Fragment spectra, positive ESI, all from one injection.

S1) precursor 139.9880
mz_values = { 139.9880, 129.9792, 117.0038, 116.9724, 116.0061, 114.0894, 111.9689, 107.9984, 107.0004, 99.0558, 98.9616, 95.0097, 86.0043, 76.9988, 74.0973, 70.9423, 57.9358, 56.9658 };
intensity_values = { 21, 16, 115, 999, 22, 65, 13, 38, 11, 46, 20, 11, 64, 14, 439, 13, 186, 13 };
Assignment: Unknown. Retention 3.2 min.

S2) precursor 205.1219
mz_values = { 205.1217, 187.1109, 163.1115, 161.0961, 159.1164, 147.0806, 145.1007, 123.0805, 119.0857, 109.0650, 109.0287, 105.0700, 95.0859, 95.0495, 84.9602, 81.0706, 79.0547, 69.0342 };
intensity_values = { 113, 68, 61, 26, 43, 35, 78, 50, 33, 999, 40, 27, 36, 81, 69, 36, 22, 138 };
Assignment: The ion is C13H17O2+. Confidence 1.00. Retention 2.5 min.
Peaks: m/z 205.1217 C13H17O2+ (precursor) | m/z 163.1115 C11H15O+ (loss of C2H2O) | m/z 159.1164 C12H15+ (loss of CH2O2) | m/z 123.0805 C8H11O+ (loss of C5H6O) | m/z 109.0650 C7H9O+ (loss of C6H8O) | m/z 109.0287 C6H5O2+ (loss of C7H12) | m/z 95.0495 C6H7O+ (loss of C7H10O) | m/z 69.0342 C4H5O+ (loss of C9H12O)

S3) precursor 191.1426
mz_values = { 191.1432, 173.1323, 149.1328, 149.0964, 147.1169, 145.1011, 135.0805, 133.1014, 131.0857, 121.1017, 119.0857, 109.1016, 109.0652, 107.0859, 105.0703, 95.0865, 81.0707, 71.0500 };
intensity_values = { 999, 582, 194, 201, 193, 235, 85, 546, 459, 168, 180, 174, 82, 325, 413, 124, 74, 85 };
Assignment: The ion is C13H19O+. Confidence 1.00. Retention 2.9 min.
Peaks: m/z 191.1432 C13H19O+ (precursor) | m/z 173.1323 C13H17+ (loss of H2O) | m/z 149.1328 C11H17+ (loss of C2H2O) | m/z 149.0964 C10H13O+ (loss of C3H6) | m/z 147.1169 C11H15+ (loss of C2H4O) | m/z 145.1011 C11H13+ (loss of C2H6O) | m/z 135.0805 C9H11O+ (loss of C4H8) | m/z 133.1014 C10H13+ (loss of C3H6O) | m/z 131.0857 C10H11+ (loss of C3H8O) | m/z 121.1017 C9H13+ (loss of C4H6O) | m/z 119.0857 C9H11+ (loss of C4H8O) | m/z 109.1016 C8H13+ (loss of C5H6O) | m/z 109.0652 C7H9O+ (loss of C6H10) | m/z 107.0859 C8H11+ (loss of C5H8O) | m/z 105.0703 C8H9+ (loss of C5H10O) | m/z 95.0865 C7H11+ (loss of C6H8O) | m/z 81.0707 C6H9+ (loss of C7H10O) | m/z 71.0500 C4H7O+ (loss of C9H12)
Structure candidates for C13H18O [M+H]+, most likely first: 0.25 4-(2,6,6-trimethylcyclohex-2-en-1-ylidene)but-3-en-2-one, CC(=O)C=C=C1C(C)=CCCC1(C)C | 0.07 4-(6,6-dimethyl-2-bicyclo[3.1.1]hept-2-enyl)but-3-en-2-one, CC(=O)C=CC1=CCC2CC1C2(C)C | 0.04 6,10-dimethylundeca-3,5,7,9-tetraen-2-one, CC(=O)C=CC=C(C)C=CC=C(C)C | 0.04 CC(=O)C=CC1=C(C)CC2C1C2(C)C | 0.60 other

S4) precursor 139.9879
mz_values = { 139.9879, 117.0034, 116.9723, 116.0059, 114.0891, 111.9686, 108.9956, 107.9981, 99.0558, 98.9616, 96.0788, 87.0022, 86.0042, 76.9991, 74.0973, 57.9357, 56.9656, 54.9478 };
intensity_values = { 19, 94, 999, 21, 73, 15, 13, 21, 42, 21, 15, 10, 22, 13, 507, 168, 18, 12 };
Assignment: No annotation. Retention 3.3 min.

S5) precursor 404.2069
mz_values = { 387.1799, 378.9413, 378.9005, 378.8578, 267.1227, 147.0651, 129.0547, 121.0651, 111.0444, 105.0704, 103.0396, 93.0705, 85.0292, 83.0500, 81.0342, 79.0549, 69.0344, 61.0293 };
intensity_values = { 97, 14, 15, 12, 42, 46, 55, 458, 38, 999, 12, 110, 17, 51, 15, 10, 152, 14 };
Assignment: Likely formula C22H26O6 ([M+NH4]+, ion C22H30NO6+). Confidence 0.97. Retention 3.5 min.
Peaks: m/z 267.1227 C14H19O5+ (loss of C8H11NO) | m/z 147.0651 C6H11O4+ | m/z 129.0547 C6H9O3+ | m/z 121.0651 C8H9O+ | m/z 105.0704 C8H9+ | m/z 93.0705 C7H9+ | m/z 83.0500 C5H7O+ | m/z 69.0344 C4H5O+
Structure candidates for C22H26O6 [M+NH4]+, most likely first: 0.47 Cc1ccc(C2OC3COC(c4ccc(C)cc4)OC3C(C(O)CO)O2)cc1 | 0.09 Cc1ccc(C2OCC(C(O)C(O)C3COC(c4ccc(C)cc4)O3)O2)cc1 | 0.04 Cc1ccccc1C1OC2COC(c3ccccc3C)OC2C(C(O)CO)O1 | 0.03 Cc1ccc(C2OCC(C3OC(c4ccc(C)cc4)OC3C(O)CO)O2)cc1 | 0.37 other

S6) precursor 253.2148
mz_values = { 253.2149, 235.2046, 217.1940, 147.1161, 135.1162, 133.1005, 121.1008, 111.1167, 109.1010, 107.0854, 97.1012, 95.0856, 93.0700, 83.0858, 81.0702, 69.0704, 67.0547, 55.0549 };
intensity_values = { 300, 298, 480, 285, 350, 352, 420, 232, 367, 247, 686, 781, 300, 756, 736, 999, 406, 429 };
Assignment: The ion is C16H29O2+. Confidence 1.00. Retention 2.9 min.
Peaks: m/z 253.2149 C16H29O2+ (precursor) | m/z 121.1008 C9H13+ (loss of C7H16O2) | m/z 111.1167 C8H15+ (loss of C8H14O2) | m/z 109.1010 C8H13+ (loss of C8H16O2) | m/z 107.0854 C8H11+ (loss of C8H18O2) | m/z 97.1012 C7H13+ (loss of C9H16O2) | m/z 95.0856 C7H11+ (loss of C9H18O2) | m/z 93.0700 C7H9+ (loss of C9H20O2) | m/z 83.0858 C6H11+ (loss of C10H18O2) | m/z 81.0702 C6H9+ (loss of C10H20O2) | m/z 69.0704 C5H9+ (loss of C11H20O2) | m/z 67.0547 C5H7+ (loss of C11H22O2) | m/z 55.0549 C4H7+ (loss of C12H22O2)

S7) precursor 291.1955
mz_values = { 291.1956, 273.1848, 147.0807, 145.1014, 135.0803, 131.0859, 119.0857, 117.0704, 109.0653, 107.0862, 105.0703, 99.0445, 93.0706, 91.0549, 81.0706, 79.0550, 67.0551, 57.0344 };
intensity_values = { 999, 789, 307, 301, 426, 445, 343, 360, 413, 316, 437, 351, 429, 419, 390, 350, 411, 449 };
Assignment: The ion is C18H27O3+. Confidence 1.00. Retention 3.3 min.
Peaks: m/z 291.1956 C18H27O3+ (precursor) | m/z 273.1848 C18H25O2+ (loss of H2O) | m/z 147.0807 C10H11O+ (loss of C8H16O2) | m/z 145.1014 C11H13+ (loss of C7H14O3) | m/z 135.0803 C9H11O+ (loss of C9H16O2) | m/z 131.0859 C10H11+ (loss of C8H16O3) | m/z 119.0857 C9H11+ (loss of C9H16O3) | m/z 117.0704 C9H9+ (loss of C9H18O3) | m/z 109.0653 C7H9O+ (loss of C11H18O2) | m/z 107.0862 C8H11+ (loss of C10H16O3) | m/z 105.0703 C8H9+ (loss of C10H18O3) | m/z 99.0445 C5H7O2+ (loss of C13H20O) | m/z 93.0706 C7H9+ (loss of C11H18O3) | m/z 91.0549 C7H7+ | m/z 81.0706 C6H9+ | m/z 79.0550 C6H7+ | m/z 67.0551 C5H7+ | m/z 57.0344 C3H5O+

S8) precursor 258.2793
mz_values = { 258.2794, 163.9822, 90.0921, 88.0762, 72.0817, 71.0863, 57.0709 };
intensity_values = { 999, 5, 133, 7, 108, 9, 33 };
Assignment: Likely formula C16H36NO ([M]+, ion C16H36NO+). Confidence 0.96. Retention 3.5 min.
Peaks: m/z 258.2794 C16H36NO+ (precursor) | m/z 90.0921 C4H12NO+ (loss of C12H24) | m/z 88.0762 C4H10NO+ (loss of C12H26) | m/z 72.0817 C4H10N+ (loss of C12H26O) | m/z 71.0863 C5H11+ (loss of C11H25NO) | m/z 57.0709 C4H9+
Structure candidates for C16H36NO [M]+, most likely first: 0.59 dodecyl-(2-hydroxyethyl)-dimethylazanium, CCCCCCCCCCCC[N+](C)(C)CCO | 0.41 other

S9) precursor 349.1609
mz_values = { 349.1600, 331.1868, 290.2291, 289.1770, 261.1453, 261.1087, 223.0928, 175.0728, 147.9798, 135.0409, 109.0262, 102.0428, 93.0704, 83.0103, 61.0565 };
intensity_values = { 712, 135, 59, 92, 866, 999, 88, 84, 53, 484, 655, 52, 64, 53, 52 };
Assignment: Unknown. Retention 3.0 min.

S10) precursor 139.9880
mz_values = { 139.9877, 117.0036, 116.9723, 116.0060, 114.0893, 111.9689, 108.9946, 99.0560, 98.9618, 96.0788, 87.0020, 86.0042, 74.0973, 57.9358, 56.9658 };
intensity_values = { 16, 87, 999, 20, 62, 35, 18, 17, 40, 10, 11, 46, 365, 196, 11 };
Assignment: No annotation. Retention 3.3 min.

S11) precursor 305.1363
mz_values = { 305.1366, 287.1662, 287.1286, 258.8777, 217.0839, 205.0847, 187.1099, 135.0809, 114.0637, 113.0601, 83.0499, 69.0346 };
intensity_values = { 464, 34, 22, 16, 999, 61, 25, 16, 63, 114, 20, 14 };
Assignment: Likely formula C15H22O5 ([M+Na]+, ion C15H22NaO5+). Confidence 0.98. Retention 2.5 min.
Peaks: m/z 305.1366 C15H22NaO5+ (precursor) | m/z 217.0839 C11H14NaO3+ (loss of C4H8O2) | m/z 205.0847 C10H14NaO3+ (loss of C5H8O2) | m/z 113.0601 C6H9O2+ (loss of C9H13NaO3)
Structure candidates for C15H22O5 [M+Na]+, most likely first: 0.13 artemisinin, CC1CCC2C(C)C(=O)OC3OC4(C)CCC1C32OO4 | 0.87 other

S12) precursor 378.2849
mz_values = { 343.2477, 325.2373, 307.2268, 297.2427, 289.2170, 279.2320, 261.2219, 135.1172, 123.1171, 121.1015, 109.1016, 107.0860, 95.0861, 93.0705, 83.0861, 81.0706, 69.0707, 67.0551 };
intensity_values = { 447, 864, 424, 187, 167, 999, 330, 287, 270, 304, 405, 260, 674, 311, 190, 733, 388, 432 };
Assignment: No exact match. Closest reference: bempedoic acid, CC(C)(CCCCCC(O)CCCCCC(C)(C)C(=O)O)C(=O)O ([M+NH4]+ 362.2901), shifted by +15.9949 (+O). Formula C19H36O6, [M+NH4]+. The formula is firmer than the structure. Retention 3.4 min.
Peaks: m/z 325.2373 C19H33O4+ (loss of 2 H2O + NH3) | m/z 307.2268 C19H31O3+ (loss of H9NO3) | m/z 297.2427 C18H33O3+ (loss of CH7NO3) | m/z 289.2170 C19H29O2+ (loss of H11NO4) | m/z 279.2320 C18H31O2+ (loss of CH9NO4) | m/z 261.2219 C18H29O+ (loss of CH11NO5) | m/z 135.1172 C10H15+ | m/z 123.1171 C9H15+ | m/z 121.1015 C9H13+ | m/z 109.1016 C8H13+ | m/z 107.0860 C8H11+ | m/z 95.0861 C7H11+ | m/z 93.0705 C7H9+ | m/z 83.0861 C6H11+ | m/z 81.0706 C6H9+ | m/z 69.0707 C5H9+ | m/z 67.0551 C5H7+

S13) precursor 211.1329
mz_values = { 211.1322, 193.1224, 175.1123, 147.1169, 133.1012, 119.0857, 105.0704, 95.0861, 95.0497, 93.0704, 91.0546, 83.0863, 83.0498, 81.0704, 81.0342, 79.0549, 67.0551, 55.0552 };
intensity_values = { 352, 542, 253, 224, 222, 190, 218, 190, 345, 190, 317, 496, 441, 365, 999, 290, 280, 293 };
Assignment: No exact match. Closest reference: Dodecanedioic acid, O=C(O)CCCCCCCCCCC(=O)O ([M+H-H2O]+ 213.1485), shifted by -2.0157 (-H2). That gives C12H19O3+. The scaffold is a hypothesis. Retention 3.2 min.
Peaks: m/z 211.1322 C12H19O3+ (precursor) | m/z 147.1169 C11H15+ (loss of CH2O2 + H2O) | m/z 133.1012 C10H13+ (loss of C2H6O3) | m/z 119.0857 C9H11+ (loss of C3H8O3) | m/z 105.0704 C8H9+ (loss of C4H10O3) | m/z 95.0861 C7H11+ (loss of C5H8O3) | m/z 95.0497 C6H7O+ (loss of C6H12O2) | m/z 93.0704 C7H9+ (loss of C5H10O3) | m/z 91.0546 C7H7+ (loss of C5H12O3) | m/z 83.0863 C6H11+ (loss of C6H8O3) | m/z 83.0498 C5H7O+ (loss of C7H12O2) | m/z 81.0704 C6H9+ (loss of C6H10O3) | m/z 81.0342 C5H5O+ (loss of C7H14O2) | m/z 79.0549 C6H7+ (loss of C6H12O3) | m/z 67.0551 C5H7+ (loss of C7H12O3) | m/z 55.0552 C4H7+ (loss of C8H12O3)

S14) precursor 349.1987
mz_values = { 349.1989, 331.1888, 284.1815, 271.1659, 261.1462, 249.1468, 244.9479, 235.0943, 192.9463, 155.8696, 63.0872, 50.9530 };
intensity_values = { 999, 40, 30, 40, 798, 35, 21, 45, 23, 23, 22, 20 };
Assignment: Likely formula C18H30O5 ([M+Na]+, ion C18H30NaO5+). Confidence 0.95. Retention 2.5 min.
Peaks: m/z 349.1989 C18H30NaO5+ (precursor) | m/z 331.1888 C18H28NaO4+ (loss of H2O) | m/z 261.1462 C14H22NaO3+ (loss of C4H8O2) | m/z 249.1468 C13H22NaO3+ (loss of C5H8O2) | m/z 235.0943 C11H16NaO4+ (loss of C7H14O)

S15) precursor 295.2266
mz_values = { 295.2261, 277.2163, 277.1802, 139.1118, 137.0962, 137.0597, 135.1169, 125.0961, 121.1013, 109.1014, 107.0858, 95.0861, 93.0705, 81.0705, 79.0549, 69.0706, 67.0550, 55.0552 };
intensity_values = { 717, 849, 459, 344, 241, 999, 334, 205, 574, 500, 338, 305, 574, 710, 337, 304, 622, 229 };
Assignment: The ion is C18H31O3+. Confidence 1.00. Retention 3.4 min.
Peaks: m/z 295.2261 C18H31O3+ (precursor) | m/z 277.2163 C18H29O2+ (loss of H2O) | m/z 139.1118 C9H15O+ (loss of C9H16O2) | m/z 137.0962 C9H13O+ (loss of C9H18O2) | m/z 137.0597 C8H9O2+ (loss of C10H22O) | m/z 135.1169 C10H15+ (loss of C8H16O3) | m/z 125.0961 C8H13O+ (loss of C10H18O2) | m/z 121.1013 C9H13+ (loss of C9H18O3) | m/z 109.1014 C8H13+ (loss of C10H18O3) | m/z 107.0858 C8H11+ (loss of C10H20O3) | m/z 95.0861 C7H11+ | m/z 93.0705 C7H9+ | m/z 81.0705 C6H9+ | m/z 79.0549 C6H7+ | m/z 69.0706 C5H9+ | m/z 67.0550 C5H7+ | m/z 55.0552 C4H7+

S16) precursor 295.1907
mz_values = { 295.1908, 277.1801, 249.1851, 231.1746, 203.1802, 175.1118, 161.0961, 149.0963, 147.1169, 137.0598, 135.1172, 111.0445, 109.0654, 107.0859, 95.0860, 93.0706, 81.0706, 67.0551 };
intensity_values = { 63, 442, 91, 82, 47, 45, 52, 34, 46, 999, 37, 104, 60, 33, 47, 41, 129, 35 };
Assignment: Likely formula C17H26O4 ([M+H]+, ion C17H27O4+). Confidence 0.84. Retention 3.4 min.
Peaks: m/z 295.1908 C17H27O4+ (precursor) | m/z 277.1801 C17H25O3+ (loss of H2O) | m/z 249.1851 C16H25O2+ (loss of CH2O2) | m/z 231.1746 C16H23O+ (loss of CH2O2 + H2O) | m/z 203.1802 C15H23+ (loss of C2H4O4) | m/z 175.1118 C12H15O+ (loss of C5H12O3) | m/z 161.0961 C11H13O+ (loss of C6H14O3) | m/z 147.1169 C11H15+ (loss of C6H12O4) | m/z 137.0598 C8H9O2+ (loss of C9H18O2) | m/z 111.0445 C6H7O2+ (loss of C11H20O2) | m/z 109.0654 C7H9O+ (loss of C10H18O3) | m/z 95.0860 C7H11+ | m/z 93.0706 C7H9+ | m/z 81.0706 C6H9+

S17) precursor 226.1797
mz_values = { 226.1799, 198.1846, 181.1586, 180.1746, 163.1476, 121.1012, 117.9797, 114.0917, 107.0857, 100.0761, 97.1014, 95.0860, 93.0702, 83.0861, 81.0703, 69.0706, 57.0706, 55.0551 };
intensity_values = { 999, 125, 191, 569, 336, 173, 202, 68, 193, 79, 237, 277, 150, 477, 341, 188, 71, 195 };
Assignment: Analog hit: FA 13:1;O2 | [M+H-H2O]+ | delta -0.9840 | +HN -O. Ion formula C13H24NO2+. Most simply O replaced by NH (such as acid to amide), position undetermined. Treat the relationship as a lead only. Retention 2.8 min.
Peaks: m/z 226.1799 C13H24NO2+ (precursor) | m/z 181.1586 C12H21O+ (loss of CH3NO) | m/z 180.1746 C12H22N+ (loss of CH2O2) | m/z 121.1012 C9H13+ (loss of C4H11NO2) | m/z 114.0917 C6H12NO+ (loss of C7H12O) | m/z 107.0857 C8H11+ (loss of C5H13NO2) | m/z 100.0761 C5H10NO+ (loss of C8H14O) | m/z 97.1014 C7H13+ (loss of C6H11NO2) | m/z 95.0860 C7H11+ (loss of C6H13NO2) | m/z 93.0702 C7H9+ (loss of C6H15NO2) | m/z 83.0861 C6H11+ (loss of C7H13NO2) | m/z 81.0703 C6H9+ (loss of C7H15NO2) | m/z 69.0706 C5H9+ (loss of C8H15NO2) | m/z 57.0706 C4H9+ (loss of C9H15NO2) | m/z 55.0551 C4H7+ (loss of C9H17NO2)

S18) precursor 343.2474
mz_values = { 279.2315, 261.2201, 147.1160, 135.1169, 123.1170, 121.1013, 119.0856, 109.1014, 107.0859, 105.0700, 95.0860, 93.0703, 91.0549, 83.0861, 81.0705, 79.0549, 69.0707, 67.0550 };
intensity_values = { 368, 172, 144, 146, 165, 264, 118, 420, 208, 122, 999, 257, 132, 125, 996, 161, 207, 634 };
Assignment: Likely formula C19H34O5 ([M+H]+, ion C19H35O5+). Confidence 0.85. Retention 3.1 min.
Peaks: m/z 135.1169 C10H15+ | m/z 123.1170 C9H15+ | m/z 121.1013 C9H13+ | m/z 119.0856 C9H11+ | m/z 109.1014 C8H13+ | m/z 107.0859 C8H11+ | m/z 105.0700 C8H9+ | m/z 95.0860 C7H11+ | m/z 93.0703 C7H9+ | m/z 91.0549 C7H7+ | m/z 83.0861 C6H11+ | m/z 81.0705 C6H9+ | m/z 79.0549 C6H7+ | m/z 69.0707 C5H9+ | m/z 67.0550 C5H7+

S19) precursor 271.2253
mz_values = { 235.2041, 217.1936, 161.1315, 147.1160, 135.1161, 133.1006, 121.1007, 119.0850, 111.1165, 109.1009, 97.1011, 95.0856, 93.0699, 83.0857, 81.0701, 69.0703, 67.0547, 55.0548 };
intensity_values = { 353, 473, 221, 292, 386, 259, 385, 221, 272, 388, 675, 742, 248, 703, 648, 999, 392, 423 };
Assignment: The ion is C16H31O3+. Confidence 0.99. Retention 2.9 min.
Peaks: m/z 121.1007 C9H13+ (loss of C7H18O3) | m/z 119.0850 C9H11+ (loss of C7H20O3) | m/z 111.1165 C8H15+ (loss of C8H16O3) | m/z 109.1009 C8H13+ (loss of C8H18O3) | m/z 97.1011 C7H13+ (loss of C9H18O3) | m/z 95.0856 C7H11+ (loss of C9H20O3) | m/z 93.0699 C7H9+ (loss of C9H22O3) | m/z 83.0857 C6H11+ (loss of C10H20O3) | m/z 81.0701 C6H9+ (loss of C10H22O3) | m/z 69.0703 C5H9+ | m/z 67.0547 C5H7+ | m/z 55.0548 C4H7+

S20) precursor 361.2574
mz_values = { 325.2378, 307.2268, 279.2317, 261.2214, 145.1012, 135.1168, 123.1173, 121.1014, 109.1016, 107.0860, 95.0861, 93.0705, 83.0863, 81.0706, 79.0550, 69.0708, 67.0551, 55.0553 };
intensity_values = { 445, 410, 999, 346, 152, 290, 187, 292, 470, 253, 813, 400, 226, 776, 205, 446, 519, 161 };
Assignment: Likely formula C19H36O6 ([M+H]+, ion C19H37O6+). Confidence 0.97. Retention 3.4 min.
Peaks: m/z 325.2378 C19H33O4+ (loss of 2 H2O) | m/z 307.2268 C19H31O3+ (loss of 3 H2O) | m/z 279.2317 C18H31O2+ (loss of CH6O4) | m/z 261.2214 C18H29O+ (loss of CH8O5) | m/z 145.1012 C11H13+ | m/z 135.1168 C10H15+ | m/z 123.1173 C9H15+ | m/z 121.1014 C9H13+ | m/z 109.1016 C8H13+ | m/z 107.0860 C8H11+ | m/z 95.0861 C7H11+ | m/z 93.0705 C7H9+ | m/z 83.0863 C6H11+ | m/z 81.0706 C6H9+ | m/z 79.0550 C6H7+ | m/z 69.0708 C5H9+ | m/z 67.0551 C5H7+ | m/z 55.0553 C4H7+

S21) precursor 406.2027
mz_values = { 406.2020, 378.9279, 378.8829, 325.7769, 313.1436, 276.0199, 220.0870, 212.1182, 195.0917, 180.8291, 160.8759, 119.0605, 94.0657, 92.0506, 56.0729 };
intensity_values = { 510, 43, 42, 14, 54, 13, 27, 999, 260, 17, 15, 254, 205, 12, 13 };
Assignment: The ion is C26H24N5+. Confidence 0.98. Retention 3.3 min.
Peaks: m/z 406.2020 C26H24N5+ (precursor) | m/z 212.1182 C13H14N3+ (loss of C13H10N2) | m/z 195.0917 C13H11N2+ | m/z 119.0605 C7H7N2+ | m/z 94.0657 C6H8N+

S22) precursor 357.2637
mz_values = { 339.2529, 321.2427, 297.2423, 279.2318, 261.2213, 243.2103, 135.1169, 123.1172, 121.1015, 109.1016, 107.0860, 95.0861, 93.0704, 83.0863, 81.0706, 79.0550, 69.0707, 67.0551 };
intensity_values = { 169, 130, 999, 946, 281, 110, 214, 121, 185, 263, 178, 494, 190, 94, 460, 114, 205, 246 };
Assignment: The ion is C20H37O5+. Confidence 1.00. Retention 3.6 min.
Peaks: m/z 339.2529 C20H35O4+ (loss of H2O) | m/z 321.2427 C20H33O3+ (loss of 2 H2O) | m/z 297.2423 C18H33O3+ (loss of C2H4O2) | m/z 279.2318 C18H31O2+ (loss of C2H6O3) | m/z 261.2213 C18H29O+ (loss of C2H8O4) | m/z 135.1169 C10H15+ | m/z 123.1172 C9H15+ | m/z 121.1015 C9H13+ | m/z 109.1016 C8H13+ | m/z 107.0860 C8H11+ | m/z 95.0861 C7H11+ | m/z 93.0704 C7H9+ | m/z 83.0863 C6H11+ | m/z 81.0706 C6H9+ | m/z 79.0550 C6H7+ | m/z 69.0707 C5H9+ | m/z 67.0551 C5H7+

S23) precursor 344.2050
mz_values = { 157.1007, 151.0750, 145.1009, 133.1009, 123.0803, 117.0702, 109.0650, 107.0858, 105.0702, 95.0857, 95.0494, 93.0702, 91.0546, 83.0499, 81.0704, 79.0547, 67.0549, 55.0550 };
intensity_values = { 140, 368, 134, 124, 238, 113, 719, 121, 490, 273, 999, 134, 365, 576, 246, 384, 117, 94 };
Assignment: Likely formula C17H26O6 ([M+NH4]+, ion C17H30NO6+). Confidence 0.91. Retention 2.9 min.
Peaks: m/z 157.1007 C12H13+ (loss of C5H17NO6) | m/z 151.0750 C9H11O2+ (loss of C8H19NO4) | m/z 145.1009 C11H13+ (loss of C6H17NO6) | m/z 133.1009 C10H13+ | m/z 123.0803 C8H11O+ | m/z 117.0702 C9H9+ | m/z 109.0650 C7H9O+ | m/z 107.0858 C8H11+ | m/z 105.0702 C8H9+ | m/z 95.0857 C7H11+ | m/z 95.0494 C6H7O+ | m/z 93.0702 C7H9+ | m/z 91.0546 C7H7+ | m/z 83.0499 C5H7O+ | m/z 81.0704 C6H9+ | m/z 79.0547 C6H7+ | m/z 67.0549 C5H7+ | m/z 55.0550 C4H7+

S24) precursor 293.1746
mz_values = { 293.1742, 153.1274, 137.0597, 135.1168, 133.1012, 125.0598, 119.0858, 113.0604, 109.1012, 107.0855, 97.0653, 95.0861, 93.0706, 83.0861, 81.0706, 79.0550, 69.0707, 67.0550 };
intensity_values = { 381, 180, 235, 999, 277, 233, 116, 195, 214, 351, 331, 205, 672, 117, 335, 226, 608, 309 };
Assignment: Level 3: related to the [M+H]+ ion of 10-Hydroxydecanoic acid, O=C(O)CCCCCCCCCO, with +C7H4O (+104.0262 Da). That gives C17H24O4 ([M+H]+). The formula is firmer than the structure. Retention 2.7 min.
Peaks: m/z 293.1742 C17H25O4+ (precursor) | m/z 153.1274 C10H17O+ (loss of C7H8O3) | m/z 135.1168 C10H15+ (loss of C7H10O4) | m/z 109.1012 C8H13+ (loss of C9H12O4) | m/z 107.0855 C8H11+ (loss of C9H14O4) | m/z 97.0653 C6H9O+ (loss of C11H16O3) | m/z 95.0861 C7H11+ (loss of C10H14O4) | m/z 93.0706 C7H9+ | m/z 83.0861 C6H11+ | m/z 81.0706 C6H9+ | m/z 79.0550 C6H7+ | m/z 69.0707 C5H9+ | m/z 67.0550 C5H7+

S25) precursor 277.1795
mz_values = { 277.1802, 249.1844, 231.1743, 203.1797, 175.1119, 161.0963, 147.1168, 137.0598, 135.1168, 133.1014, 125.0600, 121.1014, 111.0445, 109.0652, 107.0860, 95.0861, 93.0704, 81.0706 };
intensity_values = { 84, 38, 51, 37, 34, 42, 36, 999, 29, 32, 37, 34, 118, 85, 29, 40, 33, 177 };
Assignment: The ion is C17H25O3+. Confidence 1.00. Retention 3.4 min.
Peaks: m/z 277.1802 C17H25O3+ (precursor) | m/z 231.1743 C16H23O+ (loss of CH2O2) | m/z 161.0963 C11H13O+ (loss of C6H12O2) | m/z 137.0598 C8H9O2+ (loss of C9H16O) | m/z 111.0445 C6H7O2+ (loss of C11H18O) | m/z 109.0652 C7H9O+ (loss of C10H16O2) | m/z 95.0861 C7H11+ (loss of C10H14O3) | m/z 81.0706 C6H9+ (loss of C11H16O3)

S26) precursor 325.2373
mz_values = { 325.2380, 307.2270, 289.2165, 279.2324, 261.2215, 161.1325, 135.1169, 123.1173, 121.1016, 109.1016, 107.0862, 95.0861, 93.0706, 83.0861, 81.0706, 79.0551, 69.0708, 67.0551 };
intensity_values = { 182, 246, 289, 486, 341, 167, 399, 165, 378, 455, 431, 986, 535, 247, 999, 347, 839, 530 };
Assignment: The ion is C19H33O4+. Confidence 1.00. Possibly an in-source product of S20. Retention 3.5 min.
Peaks: m/z 325.2380 C19H33O4+ (precursor) | m/z 307.2270 C19H31O3+ (loss of H2O) | m/z 289.2165 C19H29O2+ (loss of 2 H2O) | m/z 279.2324 C18H31O2+ (loss of CH2O2) | m/z 261.2215 C18H29O+ (loss of CH2O2 + H2O) | m/z 161.1325 C12H17+ (loss of C7H16O4) | m/z 135.1169 C10H15+ (loss of C9H18O4) | m/z 123.1173 C9H15+ | m/z 121.1016 C9H13+ | m/z 109.1016 C8H13+ | m/z 107.0862 C8H11+ | m/z 95.0861 C7H11+ | m/z 93.0706 C7H9+ | m/z 83.0861 C6H11+ | m/z 81.0706 C6H9+ | m/z 79.0551 C6H7+ | m/z 69.0708 C5H9+ | m/z 67.0551 C5H7+

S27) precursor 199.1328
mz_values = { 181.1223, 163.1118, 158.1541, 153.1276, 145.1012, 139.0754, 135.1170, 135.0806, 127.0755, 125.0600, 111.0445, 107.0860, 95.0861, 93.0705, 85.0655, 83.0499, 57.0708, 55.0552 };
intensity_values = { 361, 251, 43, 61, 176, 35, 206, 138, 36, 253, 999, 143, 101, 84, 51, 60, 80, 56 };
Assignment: The ion is C11H19O3+. Confidence 1.00. Retention 3.1 min.
Peaks: m/z 181.1223 C11H17O2+ (loss of H2O) | m/z 163.1118 C11H15O+ (loss of 2 H2O) | m/z 153.1276 C10H17O+ (loss of CH2O2) | m/z 145.1012 C11H13+ (loss of 3 H2O) | m/z 135.1170 C10H15+ (loss of CH2O2 + H2O) | m/z 135.0806 C9H11O+ (loss of C2H8O2) | m/z 125.0600 C7H9O2+ (loss of C4H10O) | m/z 111.0445 C6H7O2+ (loss of C5H12O) | m/z 107.0860 C8H11+ (loss of C3H8O3) | m/z 95.0861 C7H11+ (loss of C4H8O3) | m/z 93.0705 C7H9+ (loss of C4H10O3) | m/z 85.0655 C5H9O+ (loss of C6H10O2) | m/z 83.0499 C5H7O+ (loss of C6H12O2) | m/z 57.0708 C4H9+ (loss of C7H10O3) | m/z 55.0552 C4H7+ (loss of C7H12O3)

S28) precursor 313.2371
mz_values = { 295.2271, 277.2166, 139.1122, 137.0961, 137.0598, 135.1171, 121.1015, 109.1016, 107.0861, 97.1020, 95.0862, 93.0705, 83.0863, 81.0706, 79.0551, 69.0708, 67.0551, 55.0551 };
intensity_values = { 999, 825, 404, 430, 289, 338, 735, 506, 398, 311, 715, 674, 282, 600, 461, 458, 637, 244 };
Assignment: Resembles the [M+H]+ spectrum of FA 18:2;O (m/z 297.2424); the precursor differs by +O. Formula C18H32O4, [M+H]+. Likely change: an extra oxygen (hydroxylated or oxidized form). The link is tentative. Retention 3.4 min.
Peaks: m/z 295.2271 C18H31O3+ (loss of H2O) | m/z 277.2166 C18H29O2+ (loss of 2 H2O) | m/z 139.1122 C9H15O+ (loss of C9H18O3) | m/z 137.0961 C9H13O+ (loss of C9H20O3) | m/z 135.1171 C10H15+ (loss of C8H18O4) | m/z 121.1015 C9H13+ (loss of C9H20O4) | m/z 109.1016 C8H13+ | m/z 107.0861 C8H11+ | m/z 97.1020 C7H13+ | m/z 95.0862 C7H11+ | m/z 93.0705 C7H9+ | m/z 83.0863 C6H11+ | m/z 81.0706 C6H9+ | m/z 79.0551 C6H7+ | m/z 69.0708 C5H9+ | m/z 67.0551 C5H7+ | m/z 55.0551 C4H7+

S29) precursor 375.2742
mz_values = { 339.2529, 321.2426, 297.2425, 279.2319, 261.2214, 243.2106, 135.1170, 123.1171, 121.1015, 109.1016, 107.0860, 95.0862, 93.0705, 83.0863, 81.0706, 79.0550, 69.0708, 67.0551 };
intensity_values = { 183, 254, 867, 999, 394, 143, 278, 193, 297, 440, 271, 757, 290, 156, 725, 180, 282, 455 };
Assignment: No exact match. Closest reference: Nephromopsic acid, CCCCCCCCCCCCCC1OC(=O)C(C)C1C(=O)O ([M+CH3OH+H]+ 359.2792), shifted by +15.9949 (+O). Formula C19H34O5, [M+CH3OH+H]+. The scaffold is a hypothesis. Retention 3.6 min.
Peaks: m/z 339.2529 C20H35O4+ (loss of 2 H2O) | m/z 321.2426 C20H33O3+ (loss of 3 H2O) | m/z 297.2425 C18H33O3+ (loss of C2H6O3) | m/z 279.2319 C18H31O2+ (loss of C2H8O4) | m/z 261.2214 C18H29O+ (loss of C2H10O5) | m/z 135.1170 C10H15+ | m/z 123.1171 C9H15+ | m/z 121.1015 C9H13+ | m/z 109.1016 C8H13+ | m/z 107.0860 C8H11+ | m/z 95.0862 C7H11+ | m/z 93.0705 C7H9+ | m/z 83.0863 C6H11+ | m/z 81.0706 C6H9+ | m/z 79.0550 C6H7+ | m/z 69.0708 C5H9+ | m/z 67.0551 C5H7+

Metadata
Source: Euonymus indicus
MS platform: Q Exactive
Study design: A toy ecometabolomics dataset of leaf extracts from many tropical plant species, each species sampled once or twice. It was built for a workshop on synthesising plant metabolomics with biodiversity and ecology. There is no treatment contrast.
Material: leaves
Method: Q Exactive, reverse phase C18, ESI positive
Extract: ethyl acetate (100%)
Project: sdiv ecometabolomics toydataset
MassIVE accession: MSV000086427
